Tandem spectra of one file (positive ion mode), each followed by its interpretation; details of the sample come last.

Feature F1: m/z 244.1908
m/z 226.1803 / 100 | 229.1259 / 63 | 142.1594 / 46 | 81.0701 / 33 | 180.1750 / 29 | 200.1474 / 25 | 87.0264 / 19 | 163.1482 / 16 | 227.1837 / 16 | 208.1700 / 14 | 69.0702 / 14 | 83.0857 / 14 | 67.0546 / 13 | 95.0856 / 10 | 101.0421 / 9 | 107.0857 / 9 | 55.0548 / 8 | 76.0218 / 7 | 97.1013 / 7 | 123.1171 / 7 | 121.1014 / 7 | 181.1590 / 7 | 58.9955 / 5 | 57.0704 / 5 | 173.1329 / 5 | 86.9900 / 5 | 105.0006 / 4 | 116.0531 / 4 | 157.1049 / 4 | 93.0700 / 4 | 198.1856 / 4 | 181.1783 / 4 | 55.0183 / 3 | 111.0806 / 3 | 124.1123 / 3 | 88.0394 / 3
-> Likely formula C13H25NO3 ([M+H]+, ion C13H26NO3+). Observed at 230 s.
Peak formulas, by exact mass: 226.1803: C13H24NO2+ loss of H2O; 208.1700: C13H22NO+ loss of 2 H2O; 181.1590: C12H21O+ loss of CH5NO2; 180.1750: C12H22N+ loss of CH2O2 + H2O; 173.1329: C13H17+ loss of H9NO3; 163.1482: C12H19+ loss of CH7NO3; 142.1594: C9H20N+; 123.1171: C9H15+; 121.1014: C9H13+; 107.0857: C8H11+; 97.1013: C7H13+; 95.0856: C7H11+; 83.0857: C6H11+; 81.0701: C6H9+; 69.0702: C5H9+; 67.0546: C5H7+; 57.0704: C4H9+; 55.0548: C4H7+

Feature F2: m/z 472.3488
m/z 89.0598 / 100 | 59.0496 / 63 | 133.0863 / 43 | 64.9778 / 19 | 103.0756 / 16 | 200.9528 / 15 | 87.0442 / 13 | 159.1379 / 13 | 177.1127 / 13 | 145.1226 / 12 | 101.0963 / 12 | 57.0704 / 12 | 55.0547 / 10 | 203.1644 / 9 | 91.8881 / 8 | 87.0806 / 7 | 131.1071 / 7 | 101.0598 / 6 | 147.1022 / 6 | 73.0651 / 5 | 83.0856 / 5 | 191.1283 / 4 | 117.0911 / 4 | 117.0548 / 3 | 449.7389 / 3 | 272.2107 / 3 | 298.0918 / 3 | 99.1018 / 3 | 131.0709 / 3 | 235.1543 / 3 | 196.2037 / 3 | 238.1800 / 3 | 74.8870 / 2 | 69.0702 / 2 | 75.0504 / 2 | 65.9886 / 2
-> Likely formula C22H46O9 ([M+NH4]+, ion C22H50NO9+). Class: Organooxygen compounds. Observed at 230 s.
Peak formulas, by exact mass: 203.1644: C11H23O3+; 191.1283: C9H19O4+; 177.1127: C8H17O4+; 159.1379: C9H19O2+; 147.1022: C7H15O3+; 145.1226: C8H17O2+; 133.0863: C6H13O3+; 131.1071: C7H15O2+; 103.0756: C5H11O2+; 101.0963: C6H13O+; 101.0598: C5H9O2+; 89.0598: C4H9O2+; 87.0806: C5H11O+; 87.0442: C4H7O2+; 83.0856: C6H11+; 73.0651: C4H9O+; 59.0496: C3H7O+; 57.0704: C4H9+; 55.0547: C4H7+

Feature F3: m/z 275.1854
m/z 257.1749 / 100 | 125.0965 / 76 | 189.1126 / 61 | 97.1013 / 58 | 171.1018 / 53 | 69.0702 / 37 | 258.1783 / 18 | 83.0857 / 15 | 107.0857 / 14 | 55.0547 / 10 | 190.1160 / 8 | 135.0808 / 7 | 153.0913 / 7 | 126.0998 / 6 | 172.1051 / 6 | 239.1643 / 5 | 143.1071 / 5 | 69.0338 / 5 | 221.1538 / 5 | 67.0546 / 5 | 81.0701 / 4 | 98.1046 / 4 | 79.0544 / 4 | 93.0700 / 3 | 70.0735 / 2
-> Likely formula C14H26O5 ([M+H]+, ion C14H27O5+). Class: Hydroxy acids and derivatives. Observed at 232 s.
Peak formulas, by exact mass: 257.1749: C14H25O4+ loss of H2O; 239.1643: C14H23O3+ loss of 2 H2O; 221.1538: C14H21O2+ loss of 3 H2O; 189.1126: C9H17O4+ loss of C5H10O; 171.1018: C9H15O3+; 143.1071: C8H15O2+; 135.0808: C9H11O+; 125.0965: C8H13O+; 107.0857: C8H11+; 97.1013: C7H13+; 83.0857: C6H11+; 81.0701: C6H9+; 69.0702: C5H9+; 69.0338: C4H5O+; 67.0546: C5H7+; 55.0547: C4H7+
Ranked candidates for C14H26O5 [M+H]+: neopentyl glycol azelate, CC(C)(CO)COC(=O)CCCCCCCC(=O)O: 0.30; 9-(5-hydroxypentoxy)-9-oxononanoic acid, O=C(O)CCCCCCCC(=O)OCCCCCO: 0.09; other: 0.61

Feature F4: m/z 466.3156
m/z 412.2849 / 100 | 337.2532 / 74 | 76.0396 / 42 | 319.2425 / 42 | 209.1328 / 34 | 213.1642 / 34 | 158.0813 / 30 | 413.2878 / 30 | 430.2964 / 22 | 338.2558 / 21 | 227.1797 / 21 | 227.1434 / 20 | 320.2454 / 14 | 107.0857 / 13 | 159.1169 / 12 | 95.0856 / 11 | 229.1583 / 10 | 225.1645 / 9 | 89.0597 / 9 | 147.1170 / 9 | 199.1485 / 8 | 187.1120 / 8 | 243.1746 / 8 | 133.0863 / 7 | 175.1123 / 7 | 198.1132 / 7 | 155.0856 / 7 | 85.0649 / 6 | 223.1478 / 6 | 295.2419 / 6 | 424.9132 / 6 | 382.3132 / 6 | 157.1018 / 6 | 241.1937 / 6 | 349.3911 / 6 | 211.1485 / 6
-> Tentative: glycocholic acid (C26H43NO6, [M+H]+), CC(CCC(=O)NCC(=O)O)C1CCC2C3C(O)CC4CC(O)CCC4(C)C3CC(O)C12C, or a close isomer. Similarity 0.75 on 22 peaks. Observed at 233 s.
Peak formulas, by exact mass: 430.2964: C26H40NO4+ loss of 2 H2O; 412.2849: C26H38NO3+ loss of 3 H2O; 337.2532: C24H33O+; 319.2425: C24H31+; 243.1746: C17H23O+; 227.1797: C17H23+; 227.1434: C16H19O+; 225.1645: C17H21+; 223.1478: C17H19+; 213.1642: C16H21+; 211.1485: C16H19+; 209.1328: C16H17+; 199.1485: C15H19+; 159.1169: C12H15+; 158.0813: C7H12NO3+; 157.1018: C12H13+; 147.1170: C11H15+; 107.0857: C8H11+; 95.0856: C7H11+; 85.0649: C5H9O+; 76.0396: C2H6NO2+

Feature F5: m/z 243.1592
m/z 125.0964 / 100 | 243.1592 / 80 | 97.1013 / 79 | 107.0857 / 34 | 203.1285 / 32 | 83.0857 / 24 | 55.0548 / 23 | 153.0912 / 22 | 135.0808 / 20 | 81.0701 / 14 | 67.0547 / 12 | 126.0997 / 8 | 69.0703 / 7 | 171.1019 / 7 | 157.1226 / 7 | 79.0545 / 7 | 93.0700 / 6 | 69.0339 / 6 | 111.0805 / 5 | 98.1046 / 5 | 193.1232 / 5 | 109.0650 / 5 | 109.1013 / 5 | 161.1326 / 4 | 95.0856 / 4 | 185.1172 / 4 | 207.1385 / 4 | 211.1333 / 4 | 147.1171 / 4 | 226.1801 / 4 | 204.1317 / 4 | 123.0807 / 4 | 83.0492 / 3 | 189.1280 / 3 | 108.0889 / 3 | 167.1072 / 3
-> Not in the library, but it fragments like Azelaic acid (O=C(O)CCCCCCCC(=O)O) offset by +54.0470 = +C4H6. That gives C13H22O4 ([M+H]+). The scaffold is a hypothesis. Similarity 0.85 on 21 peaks. Observed at 239 s.
Peak formulas, by exact mass: 243.1592: C13H23O4+ precursor; 207.1385: C13H19O2+ loss of 2 H2O; 189.1280: C13H17O+ loss of 3 H2O; 171.1019: C9H15O3+ loss of C4H8O; 161.1326: C12H17+ loss of CH6O4; 153.0912: C9H13O2+ loss of C4H10O2; 147.1171: C11H15+ loss of C2H8O4; 125.0964: C8H13O+; 123.0807: C8H11O+; 111.0805: C7H11O+; 109.1013: C8H13+; 109.0650: C7H9O+; 107.0857: C8H11+; 97.1013: C7H13+; 93.0700: C7H9+; 83.0857: C6H11+; 83.0492: C5H7O+; 81.0701: C6H9+; 79.0545: C6H7+; 69.0703: C5H9+; 69.0339: C4H5O+; 67.0547: C5H7+; 55.0548: C4H7+

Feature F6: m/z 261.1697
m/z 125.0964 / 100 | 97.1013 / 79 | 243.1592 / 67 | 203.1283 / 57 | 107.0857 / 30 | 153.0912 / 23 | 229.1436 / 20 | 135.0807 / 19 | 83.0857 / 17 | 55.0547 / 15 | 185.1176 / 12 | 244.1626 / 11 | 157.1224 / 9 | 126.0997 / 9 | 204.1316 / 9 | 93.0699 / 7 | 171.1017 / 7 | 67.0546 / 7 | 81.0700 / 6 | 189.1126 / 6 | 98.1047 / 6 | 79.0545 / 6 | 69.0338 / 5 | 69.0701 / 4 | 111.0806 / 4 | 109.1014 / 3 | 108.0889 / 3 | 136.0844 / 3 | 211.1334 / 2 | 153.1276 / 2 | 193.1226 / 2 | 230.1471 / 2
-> Likely formula C13H24O5 ([M+H]+, ion C13H25O5+). Class: Fatty Acyls. Observed at 239 s.
Peak formulas, by exact mass: 243.1592: C13H23O4+ loss of H2O; 229.1436: C12H21O4+ loss of CH4O; 203.1283: C10H19O4+ loss of C3H6O; 189.1126: C9H17O4+ loss of C4H8O; 185.1176: C10H17O3+ loss of C3H8O2; 171.1017: C9H15O3+ loss of C4H10O2; 157.1224: C9H17O2+; 135.0807: C9H11O+; 125.0964: C8H13O+; 111.0806: C7H11O+; 107.0857: C8H11+; 97.1013: C7H13+; 93.0699: C7H9+; 83.0857: C6H11+; 81.0700: C6H9+; 79.0545: C6H7+; 69.0701: C5H9+; 69.0338: C4H5O+; 67.0546: C5H7+; 55.0547: C4H7+
Ranked candidates for C13H24O5 [M+H]+: 9-O-(3-hydroxypropyl) 1-O-methyl nonanedioate, COC(=O)CCCCCCCC(=O)OCCCO (in silico): 0.15; 9-(4-hydroxybutoxy)-9-oxononanoic acid, O=C(O)CCCCCCCC(=O)OCCCCO: 0.04; other: 0.81

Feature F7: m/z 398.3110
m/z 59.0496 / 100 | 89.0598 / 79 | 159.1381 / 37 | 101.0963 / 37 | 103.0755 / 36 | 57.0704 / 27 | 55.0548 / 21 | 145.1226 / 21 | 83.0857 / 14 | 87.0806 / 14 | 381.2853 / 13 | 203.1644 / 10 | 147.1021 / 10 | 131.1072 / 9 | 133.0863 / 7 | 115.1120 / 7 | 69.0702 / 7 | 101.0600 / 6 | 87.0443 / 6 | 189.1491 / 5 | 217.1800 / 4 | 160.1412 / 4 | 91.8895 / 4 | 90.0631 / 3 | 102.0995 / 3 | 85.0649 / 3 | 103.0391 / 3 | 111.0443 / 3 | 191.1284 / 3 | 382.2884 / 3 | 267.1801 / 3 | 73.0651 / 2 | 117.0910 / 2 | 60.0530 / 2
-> Likely formula C19H40O7 ([M+NH4]+, ion C19H44NO7+). Class: Organooxygen compounds. Observed at 241 s.
Peak formulas, by exact mass: 381.2853: C19H41O7+ loss of NH3; 217.1800: C12H25O3+; 203.1644: C11H23O3+; 189.1491: C10H21O3+; 159.1381: C9H19O2+; 147.1021: C7H15O3+; 145.1226: C8H17O2+; 133.0863: C6H13O3+; 131.1072: C7H15O2+; 115.1120: C7H15O+; 103.0755: C5H11O2+; 101.0963: C6H13O+; 101.0600: C5H9O2+; 89.0598: C4H9O2+; 87.0806: C5H11O+; 87.0443: C4H7O2+; 83.0857: C6H11+; 69.0702: C5H9+; 59.0496: C3H7O+; 57.0704: C4H9+; 55.0548: C4H7+
Ranked candidates for C19H40O7 [M+NH4]+: CCCCOCCOCCOCCOCCOCCOCCOCCC: 0.11; other: 0.89

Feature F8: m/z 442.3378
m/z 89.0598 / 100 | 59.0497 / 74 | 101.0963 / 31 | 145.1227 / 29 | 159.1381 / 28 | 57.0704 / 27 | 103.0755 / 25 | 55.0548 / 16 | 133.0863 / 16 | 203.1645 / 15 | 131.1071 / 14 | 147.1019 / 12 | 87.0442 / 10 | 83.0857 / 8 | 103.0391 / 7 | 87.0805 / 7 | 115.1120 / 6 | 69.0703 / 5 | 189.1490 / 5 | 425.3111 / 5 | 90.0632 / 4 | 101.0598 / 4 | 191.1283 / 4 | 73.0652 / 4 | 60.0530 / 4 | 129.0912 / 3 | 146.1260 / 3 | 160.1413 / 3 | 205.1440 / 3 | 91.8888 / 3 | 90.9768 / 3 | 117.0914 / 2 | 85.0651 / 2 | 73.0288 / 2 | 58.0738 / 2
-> Likely formula C21H44O8 ([M+NH4]+, ion C21H48NO8+). Observed at 242 s.
Peak formulas, by exact mass: 425.3111: C21H45O8+ loss of NH3; 203.1645: C11H23O3+; 189.1490: C10H21O3+; 159.1381: C9H19O2+; 147.1019: C7H15O3+; 145.1227: C8H17O2+; 133.0863: C6H13O3+; 131.1071: C7H15O2+; 115.1120: C7H15O+; 103.0755: C5H11O2+; 103.0391: C4H7O3+; 101.0963: C6H13O+; 89.0598: C4H9O2+; 87.0805: C5H11O+; 87.0442: C4H7O2+; 83.0857: C6H11+; 69.0703: C5H9+; 59.0497: C3H7O+; 57.0704: C4H9+; 55.0548: C4H7+
Ranked candidates for C21H44O8 [M+NH4]+: CCCCOCCOCCOCCOCCOCCOCCOCCOCCC (in silico): 0.07; CCCCOCCOCCOCCOCCOCCOCCOCCOC(C)C: 0.05; other: 0.88

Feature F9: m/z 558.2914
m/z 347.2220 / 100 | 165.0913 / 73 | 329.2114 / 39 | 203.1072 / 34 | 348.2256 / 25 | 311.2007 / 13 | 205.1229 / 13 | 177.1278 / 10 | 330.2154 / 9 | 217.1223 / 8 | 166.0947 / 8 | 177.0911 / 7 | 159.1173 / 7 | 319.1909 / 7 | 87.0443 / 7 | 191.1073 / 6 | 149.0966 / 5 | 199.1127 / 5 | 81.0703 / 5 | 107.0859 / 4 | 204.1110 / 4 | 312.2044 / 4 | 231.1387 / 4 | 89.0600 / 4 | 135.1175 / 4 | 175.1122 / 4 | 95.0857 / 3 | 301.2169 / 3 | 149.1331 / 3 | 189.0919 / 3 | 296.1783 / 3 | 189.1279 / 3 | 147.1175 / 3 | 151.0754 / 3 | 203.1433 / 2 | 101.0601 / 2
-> Likely formula C27H40O11 ([M+NH4]+, ion C27H44NO11+). Observed at 242 s.
Peak formulas, by exact mass: 347.2220: C21H31O4+; 329.2114: C21H29O3+; 319.1909: C19H27O4+; 231.1387: C15H19O2+; 217.1223: C14H17O2+; 205.1229: C13H17O2+; 203.1072: C13H15O2+; 199.1127: C14H15O+; 191.1073: C12H15O2+; 177.1278: C12H17O+; 177.0911: C11H13O2+; 165.0913: C10H13O2+; 159.1173: C12H15+; 149.0966: C10H13O+; 107.0859: C8H11+; 87.0443: C4H7O2+; 81.0703: C6H9+

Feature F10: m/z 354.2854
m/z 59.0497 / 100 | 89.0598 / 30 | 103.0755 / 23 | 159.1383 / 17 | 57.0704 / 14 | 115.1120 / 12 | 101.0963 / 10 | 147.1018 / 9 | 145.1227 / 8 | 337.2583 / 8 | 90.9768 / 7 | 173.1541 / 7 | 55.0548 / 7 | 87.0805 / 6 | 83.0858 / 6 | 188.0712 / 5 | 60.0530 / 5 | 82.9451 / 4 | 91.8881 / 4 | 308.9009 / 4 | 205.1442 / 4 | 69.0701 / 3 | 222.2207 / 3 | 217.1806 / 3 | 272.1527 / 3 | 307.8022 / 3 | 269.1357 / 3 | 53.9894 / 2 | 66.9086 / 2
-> Likely formula C17H36O6 ([M+NH4]+, ion C17H40NO6+). Class: Organooxygen compounds. Observed at 243 s.
Peak formulas, by exact mass: 337.2583: C17H37O6+ loss of NH3; 173.1541: C10H21O2+; 159.1383: C9H19O2+; 147.1018: C7H15O3+; 145.1227: C8H17O2+; 115.1120: C7H15O+; 103.0755: C5H11O2+; 101.0963: C6H13O+; 89.0598: C4H9O2+; 87.0805: C5H11O+; 83.0858: C6H11+; 59.0497: C3H7O+; 57.0704: C4H9+; 55.0548: C4H7+

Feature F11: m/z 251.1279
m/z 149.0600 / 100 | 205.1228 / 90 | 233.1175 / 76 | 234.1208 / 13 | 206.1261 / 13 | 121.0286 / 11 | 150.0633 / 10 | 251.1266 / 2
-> Likely formula C14H18O4 ([M+H]+, ion C14H19O4+). Class: Organooxygen compounds. Observed at 244 s.
Peak formulas, by exact mass: 251.1266: C14H19O4+ precursor; 233.1175: C14H17O3+ loss of H2O; 205.1228: C13H17O2+ loss of CH2O2; 149.0600: C9H9O2+; 121.0286: C7H5O2+
Ranked candidates for C14H18O4 [M+H]+: 5-(4-ethoxyphenyl)-3-methyl-5-oxopentanoic acid, CCOc1ccc(C(=O)CC(C)CC(=O)O)cc1: 0.22; 6-(4-ethoxyphenyl)-6-oxohexanoic acid, CCOc1ccc(C(=O)CCCCC(=O)O)cc1: 0.17; other: 0.61

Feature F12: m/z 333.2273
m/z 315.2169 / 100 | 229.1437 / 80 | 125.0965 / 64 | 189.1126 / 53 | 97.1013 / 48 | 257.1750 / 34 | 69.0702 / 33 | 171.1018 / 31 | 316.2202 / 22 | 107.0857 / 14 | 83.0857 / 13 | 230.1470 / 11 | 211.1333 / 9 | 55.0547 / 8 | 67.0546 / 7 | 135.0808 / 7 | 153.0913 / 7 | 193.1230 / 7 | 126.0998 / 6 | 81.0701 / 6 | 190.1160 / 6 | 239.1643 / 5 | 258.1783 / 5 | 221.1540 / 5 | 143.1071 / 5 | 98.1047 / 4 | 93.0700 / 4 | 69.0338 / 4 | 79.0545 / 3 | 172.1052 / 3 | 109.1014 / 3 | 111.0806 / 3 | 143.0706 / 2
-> Likely formula C17H32O6 ([M+H]+, ion C17H33O6+). Class: Fatty Acyls. Observed at 244 s.
Peak formulas, by exact mass: 315.2169: C17H31O5+ loss of H2O; 257.1750: C14H25O4+ loss of C3H8O2; 239.1643: C14H23O3+ loss of C3H10O3; 229.1437: C12H21O4+; 221.1540: C14H21O2+; 189.1126: C9H17O4+; 171.1018: C9H15O3+; 153.0913: C9H13O2+; 143.1071: C8H15O2+; 135.0808: C9H11O+; 125.0965: C8H13O+; 107.0857: C8H11+; 97.1013: C7H13+; 93.0700: C7H9+; 83.0857: C6H11+; 81.0701: C6H9+; 69.0702: C5H9+; 67.0546: C5H7+; 55.0547: C4H7+

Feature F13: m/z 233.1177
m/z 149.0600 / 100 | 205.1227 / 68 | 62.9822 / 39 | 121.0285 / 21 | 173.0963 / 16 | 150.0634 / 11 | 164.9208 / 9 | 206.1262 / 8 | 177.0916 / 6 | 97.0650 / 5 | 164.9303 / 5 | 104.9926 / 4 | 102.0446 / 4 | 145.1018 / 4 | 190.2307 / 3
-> Composition C14H17O3+; not identified further. Class: Organooxygen compounds. Observed at 244 s.
Peak formulas, by exact mass: 205.1227: C13H17O2+ loss of CO; 177.0916: C11H13O2+ loss of C3H4O; 173.0963: C12H13O+ loss of C2H4O2; 149.0600: C9H9O2+ loss of C5H8O; 121.0285: C7H5O2+; 97.0650: C6H9O+

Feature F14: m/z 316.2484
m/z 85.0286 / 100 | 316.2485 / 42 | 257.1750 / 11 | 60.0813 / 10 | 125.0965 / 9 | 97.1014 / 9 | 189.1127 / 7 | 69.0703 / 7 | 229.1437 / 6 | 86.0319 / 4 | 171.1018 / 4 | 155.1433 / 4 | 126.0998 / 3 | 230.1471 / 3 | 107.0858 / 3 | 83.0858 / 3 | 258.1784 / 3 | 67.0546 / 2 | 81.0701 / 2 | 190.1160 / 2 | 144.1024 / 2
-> acylcarnitine; CAR 10:0; C17H33NO4; [M+H]+. Observed at 246 s.
Peak formulas, by exact mass: 316.2485: C17H34NO4+ precursor; 257.1750: C14H25O4+ loss of C3H9N; 229.1437: C12H21O4+ loss of C5H13N; 189.1127: C9H17O4+; 125.0965: C8H13O+; 97.1014: C7H13+; 85.0286: C4H5O2+; 69.0703: C5H9+; 60.0813: C3H10N+

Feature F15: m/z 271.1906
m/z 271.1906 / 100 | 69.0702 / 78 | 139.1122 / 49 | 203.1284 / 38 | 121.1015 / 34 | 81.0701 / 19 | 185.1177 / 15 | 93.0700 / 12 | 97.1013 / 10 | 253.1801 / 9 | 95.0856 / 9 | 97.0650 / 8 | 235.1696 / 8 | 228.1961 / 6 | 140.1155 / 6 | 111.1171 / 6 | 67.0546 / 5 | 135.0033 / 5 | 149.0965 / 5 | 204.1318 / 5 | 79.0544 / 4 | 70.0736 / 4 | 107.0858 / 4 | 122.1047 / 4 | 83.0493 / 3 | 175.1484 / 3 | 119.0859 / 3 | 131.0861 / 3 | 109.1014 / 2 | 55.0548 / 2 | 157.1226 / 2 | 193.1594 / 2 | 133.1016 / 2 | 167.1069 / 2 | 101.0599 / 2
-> Composition C15H27O4+; not identified further. Observed at 249 s.
Peak formulas, by exact mass: 271.1906: C15H27O4+ precursor; 253.1801: C15H25O3+ loss of H2O; 235.1696: C15H23O2+ loss of 2 H2O; 203.1284: C10H19O4+ loss of C5H8; 185.1177: C10H17O3+ loss of C5H10O; 175.1484: C13H19+ loss of C2H8O4; 149.0965: C10H13O+; 139.1122: C9H15O+; 121.1015: C9H13+; 119.0859: C9H11+; 111.1171: C8H15+; 107.0858: C8H11+; 97.1013: C7H13+; 97.0650: C6H9O+; 95.0856: C7H11+; 93.0700: C7H9+; 83.0493: C5H7O+; 81.0701: C6H9+; 79.0544: C6H7+; 69.0702: C5H9+; 67.0546: C5H7+

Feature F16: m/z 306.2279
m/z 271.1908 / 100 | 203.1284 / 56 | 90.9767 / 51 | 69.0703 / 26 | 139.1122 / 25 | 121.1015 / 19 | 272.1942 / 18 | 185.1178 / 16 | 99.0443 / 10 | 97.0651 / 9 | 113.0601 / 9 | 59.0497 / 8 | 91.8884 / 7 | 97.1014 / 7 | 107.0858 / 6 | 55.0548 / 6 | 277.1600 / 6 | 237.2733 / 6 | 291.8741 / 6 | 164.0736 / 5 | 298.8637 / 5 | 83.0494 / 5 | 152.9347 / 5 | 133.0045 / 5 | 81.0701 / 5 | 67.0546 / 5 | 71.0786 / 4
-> Likely formula C15H28O5 ([M+NH4]+, ion C15H32NO5+). Observed at 250 s.
Peak formulas, by exact mass: 271.1908: C15H27O4+ loss of H2O + NH3; 203.1284: C10H19O4+; 139.1122: C9H15O+; 121.1015: C9H13+; 113.0601: C6H9O2+; 107.0858: C8H11+; 99.0443: C5H7O2+; 97.1014: C7H13+; 97.0651: C6H9O+; 83.0494: C5H7O+; 81.0701: C6H9+; 69.0703: C5H9+; 67.0546: C5H7+; 59.0497: C3H7O+; 55.0548: C4H7+
Ranked candidates for C15H28O5 [M+NH4]+: neopentyl glycol sebacate, CC(C)(CO)COC(=O)CCCCCCCCC(=O)O: 0.44; other: 0.56

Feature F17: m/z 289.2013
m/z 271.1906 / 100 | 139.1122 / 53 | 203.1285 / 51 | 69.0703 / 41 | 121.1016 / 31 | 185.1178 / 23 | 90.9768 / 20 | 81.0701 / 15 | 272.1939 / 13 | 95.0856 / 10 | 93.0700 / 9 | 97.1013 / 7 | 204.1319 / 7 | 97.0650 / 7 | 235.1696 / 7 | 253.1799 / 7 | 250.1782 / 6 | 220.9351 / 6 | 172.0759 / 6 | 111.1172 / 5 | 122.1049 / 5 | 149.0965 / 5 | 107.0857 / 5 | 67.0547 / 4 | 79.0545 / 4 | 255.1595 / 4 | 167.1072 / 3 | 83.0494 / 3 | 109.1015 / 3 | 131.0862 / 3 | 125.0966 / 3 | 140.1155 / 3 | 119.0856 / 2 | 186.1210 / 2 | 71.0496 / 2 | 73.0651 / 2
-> Likely formula C15H28O5 ([M+H]+, ion C15H29O5+). Observed at 250 s.
Peak formulas, by exact mass: 271.1906: C15H27O4+ loss of H2O; 253.1799: C15H25O3+ loss of 2 H2O; 235.1696: C15H23O2+ loss of 3 H2O; 203.1285: C10H19O4+ loss of C5H10O; 185.1178: C10H17O3+; 149.0965: C10H13O+; 139.1122: C9H15O+; 121.1016: C9H13+; 111.1172: C8H15+; 107.0857: C8H11+; 97.1013: C7H13+; 97.0650: C6H9O+; 95.0856: C7H11+; 93.0700: C7H9+; 81.0701: C6H9+; 79.0545: C6H7+; 69.0703: C5H9+; 67.0547: C5H7+
Ranked candidates for C15H28O5 [M+H]+: neopentyl glycol sebacate, CC(C)(CO)COC(=O)CCCCCCCCC(=O)O: 0.50; 10-(5-hydroxypentoxy)-10-oxodecanoic acid, O=C(O)CCCCCCCCC(=O)OCCCCCO: 0.04; 10-(4-hydroxypentoxy)-10-oxodecanoic acid, CC(O)CCCOC(=O)CCCCCCCCC(=O)O: 0.04; other: 0.42

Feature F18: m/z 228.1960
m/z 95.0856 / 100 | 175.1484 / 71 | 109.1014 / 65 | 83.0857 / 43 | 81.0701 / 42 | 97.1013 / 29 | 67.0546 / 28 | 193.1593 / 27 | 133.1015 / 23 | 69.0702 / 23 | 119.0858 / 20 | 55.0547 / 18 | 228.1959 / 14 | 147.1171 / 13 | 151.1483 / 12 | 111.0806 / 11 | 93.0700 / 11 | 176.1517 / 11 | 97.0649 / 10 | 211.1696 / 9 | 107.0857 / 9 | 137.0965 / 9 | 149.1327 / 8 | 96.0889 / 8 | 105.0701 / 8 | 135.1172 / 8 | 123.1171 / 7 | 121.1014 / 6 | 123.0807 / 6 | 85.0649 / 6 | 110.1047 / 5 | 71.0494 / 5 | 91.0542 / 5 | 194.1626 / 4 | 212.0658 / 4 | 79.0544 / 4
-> Composition C13H26NO2+; not identified further. Class: Fatty Acyls. Observed at 252 s.
Peak formulas, by exact mass: 228.1959: C13H26NO2+ precursor; 211.1696: C13H23O2+ loss of NH3; 193.1593: C13H21O+ loss of H2O + NH3; 175.1484: C13H19+ loss of 2 H2O + NH3; 151.1483: C11H19+ loss of C2H7NO2; 149.1327: C11H17+ loss of C2H9NO2; 147.1171: C11H15+ loss of C2H11NO2; 135.1172: C10H15+ loss of C3H11NO2; 133.1015: C10H13+ loss of C3H13NO2; 123.1171: C9H15+; 123.0807: C8H11O+; 121.1014: C9H13+; 119.0858: C9H11+; 111.0806: C7H11O+; 109.1014: C8H13+; 107.0857: C8H11+; 105.0701: C8H9+; 97.1013: C7H13+; 97.0649: C6H9O+; 95.0856: C7H11+; 93.0700: C7H9+; 91.0542: C7H7+; 85.0649: C5H9O+; 83.0857: C6H11+; 81.0701: C6H9+; 79.0544: C6H7+; 71.0494: C4H7O+; 69.0702: C5H9+; 67.0546: C5H7+; 55.0547: C4H7+

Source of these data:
Organism or sample type: Homo sapiens
MS platform: Q Exactive
Study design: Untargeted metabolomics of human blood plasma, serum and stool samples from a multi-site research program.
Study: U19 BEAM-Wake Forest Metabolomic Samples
Tags: Serum, Plasma, Fecal
